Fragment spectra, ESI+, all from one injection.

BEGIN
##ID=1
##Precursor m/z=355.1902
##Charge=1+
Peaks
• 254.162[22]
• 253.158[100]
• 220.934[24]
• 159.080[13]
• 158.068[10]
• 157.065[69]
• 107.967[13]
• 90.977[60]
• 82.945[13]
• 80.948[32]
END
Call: C22H27O4+; most likely C22H26O4 as [M+H]+. No structure assigned. tR 5.0 min.
Fragment ions: m/z 157.065 C11H9O+ (C11H18O3 lost); m/z 159.080 C11H11O+ (C11H16O3 lost); m/z 253.158 C18H21O+ (C4H6O3 lost)
Candidates for C22H26O4 [M+H]+, with the chance of each: CC(=O)Oc1ccc2c(c1)CCC1C2=CCC2(C)C(OC(C)=O)CCC12 (0.29); something else (0.71)

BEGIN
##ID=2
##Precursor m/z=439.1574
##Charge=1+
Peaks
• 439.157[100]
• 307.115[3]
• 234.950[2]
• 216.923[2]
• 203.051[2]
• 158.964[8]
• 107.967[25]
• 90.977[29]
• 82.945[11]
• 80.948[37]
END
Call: Unknown. tR 4.8 min.

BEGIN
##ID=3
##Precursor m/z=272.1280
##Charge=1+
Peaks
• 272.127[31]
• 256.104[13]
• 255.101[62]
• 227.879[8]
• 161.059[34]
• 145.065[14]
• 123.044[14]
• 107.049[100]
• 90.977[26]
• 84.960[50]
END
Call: Composition C16H18NO3+; not identified further. tR 5.0 min.
Fragment ions: m/z 107.049 C7H7O+ (C9H11NO2 lost); m/z 123.044 C7H7O2+ (C9H11NO lost); m/z 145.065 C10H9O+ (C6H9NO2 lost); m/z 161.059 C10H9O2+ (C6H9NO lost); m/z 255.101 C16H15O3+ (NH3 lost); m/z 272.127 C16H18NO3+ (precursor)

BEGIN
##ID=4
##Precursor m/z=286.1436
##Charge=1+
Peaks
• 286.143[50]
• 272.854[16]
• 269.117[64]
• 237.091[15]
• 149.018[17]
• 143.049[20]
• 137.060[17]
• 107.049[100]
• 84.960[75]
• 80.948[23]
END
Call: Composition C17H20NO3+; not identified further. tR 5.1 min.
Fragment ions: m/z 107.049 C7H7O+ (C10H13NO2 lost); m/z 137.060 C8H9O2+ (C9H11NO lost); m/z 143.049 C10H7O+ (C7H13NO2 lost); m/z 237.091 C16H13O2+ (CH7NO lost); m/z 269.117 C17H17O3+ (NH3 lost); m/z 286.143 C17H20NO3+ (precursor)

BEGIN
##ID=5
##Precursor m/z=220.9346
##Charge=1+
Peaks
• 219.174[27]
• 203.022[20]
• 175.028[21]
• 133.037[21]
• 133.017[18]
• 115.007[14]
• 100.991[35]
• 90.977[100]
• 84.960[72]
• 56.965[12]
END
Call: Unassigned. tR 4.9 min.

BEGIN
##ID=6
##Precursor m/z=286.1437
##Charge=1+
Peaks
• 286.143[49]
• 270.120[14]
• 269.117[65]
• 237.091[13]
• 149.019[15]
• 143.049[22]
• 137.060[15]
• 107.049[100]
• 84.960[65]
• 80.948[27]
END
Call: Composition C17H20NO3+; not identified further. tR 4.9 min.
Fragment ions: m/z 107.049 C7H7O+ (C10H13NO2 lost); m/z 137.060 C8H9O2+ (C9H11NO lost); m/z 143.049 C10H7O+ (C7H13NO2 lost); m/z 237.091 C16H13O2+ (CH7NO lost); m/z 269.117 C17H17O3+ (NH3 lost); m/z 286.143 C17H20NO3+ (precursor)

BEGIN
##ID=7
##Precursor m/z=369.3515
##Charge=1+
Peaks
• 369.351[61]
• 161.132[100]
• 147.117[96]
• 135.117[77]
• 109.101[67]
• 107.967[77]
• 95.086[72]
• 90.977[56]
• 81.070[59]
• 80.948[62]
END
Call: Composition C27H45+; not identified further. tR 4.8 min.
Fragment ions: m/z 81.070 C6H9+; m/z 95.086 C7H11+; m/z 109.101 C8H13+; m/z 135.117 C10H15+; m/z 147.117 C11H15+; m/z 161.132 C12H17+; m/z 369.351 C27H45+ (precursor)
Candidates, with the chance of each: Cholesterol, CC(C)CCCC(C)C1CCC2C3CC=C4CC(O)CCC4(C)C3CCC12C as [M+H-H2O]+ (0.17); CCCCCCC(C)C1CCC2C3CC=C4CC(O)CCC4(C)C3CCC12C as [M+H-H2O]+ (0.10); 5-beta-cholestan-3-beta,6-beta-diol, CC(C)CCCC(C)C1CCC2C3CC(O)C4CC(O)CCC4(C)C3CCC12C as [M+H-2H2O]+ (0.07); CC(C)CCCC(C)C1CCC2C3CCC4CC(O)CC(O)C4(C)C3CCC12C as [M+H-2H2O]+ (0.04); 5alpha-Hydroxycholesterol, CC(C)CCCC(C)C1CCC2C3CCC4(O)CC(O)CCC4(C)C3CCC12C as [M+H-2H2O]+ (0.03); something else (0.59)

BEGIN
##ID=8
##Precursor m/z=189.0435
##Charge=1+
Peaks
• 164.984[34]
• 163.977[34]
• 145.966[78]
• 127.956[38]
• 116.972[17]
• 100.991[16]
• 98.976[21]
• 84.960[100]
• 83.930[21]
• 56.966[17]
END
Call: No confident match or formula. tR 4.8 min.

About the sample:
Species: Nelumbo nucifera
MS platform: Q Exactive
Study design: Lotus leaf (Nelumbinis Folium) was analysed by LC-MS/MS for a GNPS molecular networking workshop.
Sample metadata: method: Q Exactive; material: leaf
Data set: Workshop molecular network
Keywords: Lotus leaf (Nelumbinis Folium), GNPS
